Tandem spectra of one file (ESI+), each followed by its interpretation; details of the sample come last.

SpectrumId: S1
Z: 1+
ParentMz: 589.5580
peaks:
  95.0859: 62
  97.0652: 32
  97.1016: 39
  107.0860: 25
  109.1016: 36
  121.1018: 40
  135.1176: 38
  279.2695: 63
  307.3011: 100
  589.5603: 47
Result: Ion formula C39H73O3+; adduct and structure open. Estimated probability 0.99. Retention 23.2 min.
Peaks:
  95.0859 C7H11+
  97.0652 C6H9O+
  97.1016 C7H13+
  107.0860 C8H11+
  109.1016 C8H13+
  121.1018 C9H13+
  135.1176 C10H15+
  279.2695 C19H35O+
  307.3011 C21H39O+
  589.5603 C39H73O3+ precursor

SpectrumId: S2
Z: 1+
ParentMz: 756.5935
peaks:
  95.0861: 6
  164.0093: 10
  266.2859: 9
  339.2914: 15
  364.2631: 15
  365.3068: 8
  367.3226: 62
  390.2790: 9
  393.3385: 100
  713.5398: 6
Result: Ion formula C43H83NO7P+; adduct and structure open. Class: Glycerophospholipids. Estimated probability 0.98. Retention 23.3 min.
Peaks:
  95.0861 C7H11+
  266.2859 C18H36N+
  339.2914 C21H39O3+
  364.2631 C18H39NO4P+
  365.3068 C23H41O3+
  367.3226 C23H43O3+
  390.2790 C20H41NO4P+
  393.3385 C25H45O3+

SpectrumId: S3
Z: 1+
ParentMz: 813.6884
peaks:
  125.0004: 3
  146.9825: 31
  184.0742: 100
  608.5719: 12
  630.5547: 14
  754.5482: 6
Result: Lipid SM 42:2;O2 (C47H93N2O6P, [M+H]+); chains and positions are not fixed. Estimated probability 0.93. Retention 23.3 min.
Peaks:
  184.0742 C5H15NO4P+

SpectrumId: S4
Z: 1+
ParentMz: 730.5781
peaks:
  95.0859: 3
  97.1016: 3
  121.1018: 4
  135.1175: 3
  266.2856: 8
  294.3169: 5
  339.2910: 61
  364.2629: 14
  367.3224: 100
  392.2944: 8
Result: Ion formula C41H81NO7P+; adduct and structure open. Class: Glycerophospholipids. Estimated probability 0.99. Retention 23.4 min.
Peaks:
  266.2856 C18H36N+
  294.3169 C20H40N+
  339.2910 C21H39O3+
  364.2629 C18H39NO4P+
  367.3224 C23H43O3+
  392.2944 C20H43NO4P+

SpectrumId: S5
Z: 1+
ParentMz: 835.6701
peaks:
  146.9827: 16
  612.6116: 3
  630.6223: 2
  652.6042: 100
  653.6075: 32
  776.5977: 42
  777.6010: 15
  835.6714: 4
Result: Likely formula C47H93N2O6P ([M+Na]+, ion C47H93N2NaO6P+). Estimated probability 0.95. Retention 23.4 min.
Peaks:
  146.9827 C2H5NaO4P+
  652.6042 C42H79NNaO2+ (loss of C5H14NO4P)
  776.5977 C44H84NNaO6P+ (loss of C3H9N)
  835.6714 C47H93N2NaO6P+ precursor

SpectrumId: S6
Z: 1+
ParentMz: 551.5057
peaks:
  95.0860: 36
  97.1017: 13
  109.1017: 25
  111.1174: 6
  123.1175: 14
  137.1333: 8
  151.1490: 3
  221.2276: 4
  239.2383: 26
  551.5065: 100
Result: Ion formula C35H67O4+; adduct and structure open. Estimated probability 1.00. Retention 23.4 min.
Peaks:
  95.0860 C7H11+
  97.1017 C7H13+
  109.1017 C8H13+
  111.1174 C8H15+
  123.1175 C9H15+
  137.1333 C10H17+
  151.1490 C11H19+
  221.2276 C16H29+
  239.2383 C16H31O+
  551.5065 C35H67O4+ precursor

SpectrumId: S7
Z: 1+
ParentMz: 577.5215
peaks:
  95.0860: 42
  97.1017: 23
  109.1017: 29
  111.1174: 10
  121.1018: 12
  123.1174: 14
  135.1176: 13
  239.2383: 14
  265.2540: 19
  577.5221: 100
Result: Ion formula C37H69O4+; adduct and structure open. Estimated probability 1.00. Retention 23.4 min.
Peaks:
  95.0860 C7H11+
  97.1017 C7H13+
  109.1017 C8H13+
  111.1174 C8H15+
  121.1018 C9H13+
  123.1174 C9H15+
  135.1176 C10H15+
  239.2383 C16H31O+
  265.2540 C18H33O+
  577.5221 C37H69O4+ precursor

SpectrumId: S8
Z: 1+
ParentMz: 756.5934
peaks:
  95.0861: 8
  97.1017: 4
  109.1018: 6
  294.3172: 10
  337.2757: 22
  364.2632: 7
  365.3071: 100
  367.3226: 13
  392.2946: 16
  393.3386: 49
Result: Ion formula C43H83NO7P+; adduct and structure open. Estimated probability 1.00. Retention 23.5 min.
Peaks:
  95.0861 C7H11+
  97.1017 C7H13+
  109.1018 C8H13+
  294.3172 C20H40N+
  337.2757 C21H37O3+
  364.2632 C18H39NO4P+
  365.3071 C23H41O3+
  367.3226 C23H43O3+
  392.2946 C20H43NO4P+
  393.3386 C25H45O3+

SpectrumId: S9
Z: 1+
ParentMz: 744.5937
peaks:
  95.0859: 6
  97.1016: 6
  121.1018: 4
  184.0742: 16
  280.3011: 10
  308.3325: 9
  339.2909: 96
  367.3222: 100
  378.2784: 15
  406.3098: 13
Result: Likely formula C42H82NO7P ([M+H]+, ion C42H83NO7P+). Estimated probability 0.96. Retention 23.5 min.
Peaks:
  95.0859 C7H11+
  97.1016 C7H13+
  121.1018 C9H13+
  184.0742 C5H15NO4P+
  280.3011 C19H38N+
  308.3325 C21H42N+
  339.2909 C21H39O3+
  367.3222 C23H43O3+
  378.2784 C19H41NO4P+
  406.3098 C21H45NO4P+

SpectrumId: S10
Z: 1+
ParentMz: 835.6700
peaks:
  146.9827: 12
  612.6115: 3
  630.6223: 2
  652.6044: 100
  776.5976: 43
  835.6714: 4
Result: Lipid SM 42:2;O2 (C47H93N2O6P, [M+Na]+); chains and positions are not fixed. Estimated probability 0.95. Retention 23.5 min.
Peaks:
  146.9827 C2H5NaO4P+
  776.5976 C44H84NNaO6P+ (loss of C3H9N)
  835.6714 C47H93N2NaO6P+ precursor

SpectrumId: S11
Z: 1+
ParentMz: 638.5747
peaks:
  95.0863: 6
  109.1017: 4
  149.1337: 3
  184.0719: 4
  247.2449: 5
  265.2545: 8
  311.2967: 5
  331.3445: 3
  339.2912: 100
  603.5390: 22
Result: Lipid: DG 18:1_18:1 (C39H72O5, [M+NH4]+). Double-bond positions are not determined. Retention 23.5 min.
Peaks:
  95.0863 C7H11+
  265.2545 C18H33O+
  311.2967 C20H39O2+
  339.2912 C21H39O3+
  603.5390 C39H71O4+ (loss of H2O + NH3)

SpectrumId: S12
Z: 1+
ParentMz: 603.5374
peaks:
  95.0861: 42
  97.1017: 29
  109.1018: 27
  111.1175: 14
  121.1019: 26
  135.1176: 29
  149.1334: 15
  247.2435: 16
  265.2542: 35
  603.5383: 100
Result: Ion formula C39H71O4+; adduct and structure open. Estimated probability 1.00. Retention 23.6 min.
Peaks:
  95.0861 C7H11+
  97.1017 C7H13+
  109.1018 C8H13+
  111.1175 C8H15+
  121.1019 C9H13+
  135.1176 C10H15+
  149.1334 C11H17+
  247.2435 C18H31+
  265.2542 C18H33O+
  603.5383 C39H71O4+ precursor

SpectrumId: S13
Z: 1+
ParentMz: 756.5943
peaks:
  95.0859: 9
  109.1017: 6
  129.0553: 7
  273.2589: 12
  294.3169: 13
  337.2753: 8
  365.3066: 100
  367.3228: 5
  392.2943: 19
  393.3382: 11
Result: Ion formula C43H83NO7P+; adduct and structure open. Class: Glycerophospholipids. Estimated probability 1.00. Retention 23.6 min.
Peaks:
  95.0859 C7H11+
  109.1017 C8H13+
  129.0553 C6H9O3+
  273.2589 C20H33+
  294.3169 C20H40N+
  337.2753 C21H37O3+
  365.3066 C23H41O3+
  367.3228 C23H43O3+
  392.2943 C20H43NO4P+
  393.3382 C25H45O3+

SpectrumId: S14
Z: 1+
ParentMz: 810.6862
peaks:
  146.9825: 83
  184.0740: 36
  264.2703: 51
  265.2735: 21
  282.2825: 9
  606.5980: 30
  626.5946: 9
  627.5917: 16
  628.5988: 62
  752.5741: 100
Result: Level 3: HexCer 18:1;O2/24:1 | C48H91NO8 | [M+H]+. Retention 23.7 min.
Peaks:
  264.2703 C18H34N+
  628.5988 C46H76+•

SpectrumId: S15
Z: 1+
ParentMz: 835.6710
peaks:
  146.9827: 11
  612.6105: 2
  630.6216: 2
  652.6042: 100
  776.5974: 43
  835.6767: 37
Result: Lipid SM 42:2;O2 (C47H93N2O6P, [M+Na]+); chains and positions are not fixed. Estimated probability 0.95. Retention 23.7 min.
Peaks:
  146.9827 C2H5NaO4P+
  652.6042 C42H79NNaO2+ (loss of C5H14NO4P)
  776.5974 C44H84NNaO6P+ (loss of C3H9N)
  835.6767 C47H93N2NaO6P+ precursor

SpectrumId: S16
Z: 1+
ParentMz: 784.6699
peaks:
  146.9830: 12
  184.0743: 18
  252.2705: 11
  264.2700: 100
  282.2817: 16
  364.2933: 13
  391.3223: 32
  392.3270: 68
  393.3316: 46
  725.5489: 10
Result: Level 3: HexCer 18:1;O2/22:0 | C46H89NO8 | [M+H]+. Retention 23.7 min.
Peaks:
  252.2705 C17H34N+
  264.2700 C18H34N+
  282.2817 C18H36NO+
  391.3223 C25H43O3+

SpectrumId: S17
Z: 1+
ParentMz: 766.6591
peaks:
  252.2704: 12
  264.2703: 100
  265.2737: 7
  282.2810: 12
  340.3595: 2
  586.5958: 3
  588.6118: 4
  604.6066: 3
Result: Likely formula C46H89NO8 ([M+H-H2O]+, ion C46H88NO7+). Estimated probability 0.99. Retention 23.7 min.
Peaks:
  252.2704 C17H34N+
  264.2703 C18H34N+
  282.2810 C18H36NO+
  588.6118 C40H78NO+ (loss of C6H10O6)

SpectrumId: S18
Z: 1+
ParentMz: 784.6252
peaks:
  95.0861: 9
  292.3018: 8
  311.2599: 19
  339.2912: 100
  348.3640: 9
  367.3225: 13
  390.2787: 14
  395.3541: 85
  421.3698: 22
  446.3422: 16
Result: Lipid PE O-40:3 (C45H86NO7P, [M+H]+); chains and positions are not fixed. Estimated probability 0.99. Retention 24.1 min.
Peaks:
  95.0861 C7H11+
  292.3018 C20H38N+
  311.2599 C19H35O3+
  339.2912 C21H39O3+
  348.3640 C24H46N+
  367.3225 C23H43O3+
  390.2787 C20H41NO4P+
  395.3541 C25H47O3+
  421.3698 C27H49O3+
  446.3422 C24H49NO4P+

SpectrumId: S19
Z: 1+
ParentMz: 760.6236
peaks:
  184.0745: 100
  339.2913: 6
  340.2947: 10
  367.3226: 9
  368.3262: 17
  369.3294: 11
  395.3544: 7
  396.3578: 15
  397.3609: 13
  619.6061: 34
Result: Ion formula C43H87NO7P+; adduct and structure open. Estimated probability 0.98. Retention 24.3 min.
Peaks:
  184.0745 C5H15NO4P+
  339.2913 C21H39O3+
  367.3226 C23H43O3+
  395.3544 C25H47O3+
  619.6061 C41H79O3+ (loss of C2H8NO4P)

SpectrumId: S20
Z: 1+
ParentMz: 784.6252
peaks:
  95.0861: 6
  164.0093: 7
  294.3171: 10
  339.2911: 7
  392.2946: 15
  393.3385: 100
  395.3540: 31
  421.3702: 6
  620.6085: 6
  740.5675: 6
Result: Likely formula C45H86NO7P ([M+H]+, ion C45H87NO7P+). Estimated probability 0.99. Retention 24.3 min.
Peaks:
  95.0861 C7H11+
  294.3171 C20H40N+
  339.2911 C21H39O3+
  392.2946 C20H43NO4P+
  393.3385 C25H45O3+
  395.3540 C25H47O3+
  421.3702 C27H49O3+

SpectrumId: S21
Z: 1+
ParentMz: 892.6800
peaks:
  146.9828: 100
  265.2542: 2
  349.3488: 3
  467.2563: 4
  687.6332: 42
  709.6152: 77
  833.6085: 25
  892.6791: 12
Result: Likely formula C50H96NO8P ([M+Na]+, ion C50H96NNaO8P+). Estimated probability 0.98. Retention 24.4 min.
Peaks:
  146.9828 C2H5NaO4P+
  467.2563 C23H41NaO6P+
  687.6332 C45H83O4+
  833.6085 C47H87NaO8P+ (loss of C3H9N)
  892.6791 C50H96NNaO8P+ precursor

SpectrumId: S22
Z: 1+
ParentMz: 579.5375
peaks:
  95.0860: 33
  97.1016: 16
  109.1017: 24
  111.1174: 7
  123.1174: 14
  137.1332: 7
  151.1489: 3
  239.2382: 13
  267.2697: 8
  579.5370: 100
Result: Ion formula C37H71O4+; adduct and structure open. Estimated probability 1.00. Retention 24.4 min.
Peaks:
  95.0860 C7H11+
  97.1016 C7H13+
  109.1017 C8H13+
  111.1174 C8H15+
  123.1174 C9H15+
  137.1332 C10H17+
  151.1489 C11H19+
  239.2382 C16H31O+
  267.2697 C18H35O+
  579.5370 C37H71O4+ precursor

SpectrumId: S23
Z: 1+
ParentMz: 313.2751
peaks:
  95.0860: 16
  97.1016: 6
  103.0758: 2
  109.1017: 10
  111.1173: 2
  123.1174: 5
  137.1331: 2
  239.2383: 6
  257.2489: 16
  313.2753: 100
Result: Ion formula C19H37O3+; adduct and structure open. May be an in-source fragment. Estimated probability 1.00. Retention 24.4 min.
Peaks:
  95.0860 C7H11+
  97.1016 C7H13+
  103.0758 C5H11O2+
  109.1017 C8H13+
  111.1173 C8H15+
  123.1174 C9H15+ (loss of C10H22O3)
  137.1331 C10H17+ (loss of C9H20O3)
  239.2383 C16H31O+ (loss of C3H6O2)
  257.2489 C16H33O2+ (loss of C3H4O)
  313.2753 C19H37O3+ precursor

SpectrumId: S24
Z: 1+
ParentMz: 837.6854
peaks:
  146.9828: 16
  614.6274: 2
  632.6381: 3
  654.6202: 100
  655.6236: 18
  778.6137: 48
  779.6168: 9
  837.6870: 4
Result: Likely formula C47H95N2O6P ([M+Na]+, ion C47H95N2NaO6P+). Estimated probability 0.99. Retention 24.4 min.
Peaks:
  146.9828 C2H5NaO4P+
  778.6137 C44H86NNaO6P+ (loss of C3H9N)
  837.6870 C47H95N2NaO6P+ precursor

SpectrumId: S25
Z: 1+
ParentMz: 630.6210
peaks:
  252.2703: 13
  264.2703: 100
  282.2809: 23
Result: Lipid: Cer 18:1;O2/24:1 (C42H81NO3, [M+H-H2O]+). Retention 24.6 min.
Peaks:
  252.2703 C17H34N+
  264.2703 C18H34N+
  282.2809 C18H36NO+

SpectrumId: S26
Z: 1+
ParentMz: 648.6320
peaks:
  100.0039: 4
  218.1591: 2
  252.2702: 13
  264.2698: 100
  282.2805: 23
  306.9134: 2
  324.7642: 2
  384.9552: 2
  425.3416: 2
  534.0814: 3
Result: Level 3: Cer 18:1;O2/24:1 | C42H81NO3 | [M+H]+. Retention 24.6 min.
Peaks:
  252.2702 C17H34N+
  264.2698 C18H34N+
  282.2805 C18H36NO+

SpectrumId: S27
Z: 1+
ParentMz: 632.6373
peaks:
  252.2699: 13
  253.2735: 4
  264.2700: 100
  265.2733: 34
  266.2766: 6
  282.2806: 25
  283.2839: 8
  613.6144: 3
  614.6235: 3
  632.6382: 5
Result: Lipid: Cer 18:1;O2/24:0 (C42H83NO3, [M+H-H2O]+). Retention 24.6 min.
Peaks:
  252.2699 C17H34N+
  264.2700 C18H34N+
  282.2806 C18H36NO+
  632.6382 C42H82NO2+ precursor

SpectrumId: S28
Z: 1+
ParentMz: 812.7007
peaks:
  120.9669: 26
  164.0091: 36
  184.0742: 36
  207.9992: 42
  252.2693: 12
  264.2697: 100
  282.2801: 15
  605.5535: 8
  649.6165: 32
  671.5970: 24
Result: hexosylceramide; HexCer 18:1;O2/24:0; C48H93NO8; [M+H]+. Retention 24.7 min.
Peaks:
  252.2693 C17H34N+
  264.2697 C18H34N+
  282.2801 C18H36NO+
  605.5535 C39H73O4+
  649.6165 C42H81O4+ (loss of C6H13NO4)

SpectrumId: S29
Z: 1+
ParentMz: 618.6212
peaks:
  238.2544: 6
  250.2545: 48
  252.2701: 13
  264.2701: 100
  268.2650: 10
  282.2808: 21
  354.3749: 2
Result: ceramide; Cer 41:1;O2; C41H81NO3; [M+H-H2O]+. Retention 25.1 min.
Peaks:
  238.2544 C16H32N+
  250.2545 C17H32N+
  252.2701 C17H34N+
  264.2701 C18H34N+
  268.2650 C17H34NO+
  282.2808 C18H36NO+

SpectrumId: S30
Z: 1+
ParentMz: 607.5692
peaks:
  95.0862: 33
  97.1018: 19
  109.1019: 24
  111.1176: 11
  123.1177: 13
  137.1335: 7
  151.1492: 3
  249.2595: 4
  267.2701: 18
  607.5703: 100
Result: Ion formula C39H75O4+; adduct and structure open. Class: Glycerolipids. Estimated probability 1.00. Retention 25.2 min.
Peaks:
  95.0862 C7H11+
  97.1018 C7H13+
  109.1019 C8H13+
  111.1176 C8H15+
  123.1177 C9H15+
  137.1335 C10H17+
  151.1492 C11H19+
  249.2595 C18H33+
  267.2701 C18H35O+
  607.5703 C39H75O4+ precursor

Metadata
Source: Homo sapiens
Acquired on: LTQ Orbitrap Velos
Preparation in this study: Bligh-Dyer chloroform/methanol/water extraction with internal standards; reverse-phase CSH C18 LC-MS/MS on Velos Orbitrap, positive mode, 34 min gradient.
Time: 48 h
Treatment: viral protein NSP11 plasmid
Material: cells
Strain: HEK293T
Dataset: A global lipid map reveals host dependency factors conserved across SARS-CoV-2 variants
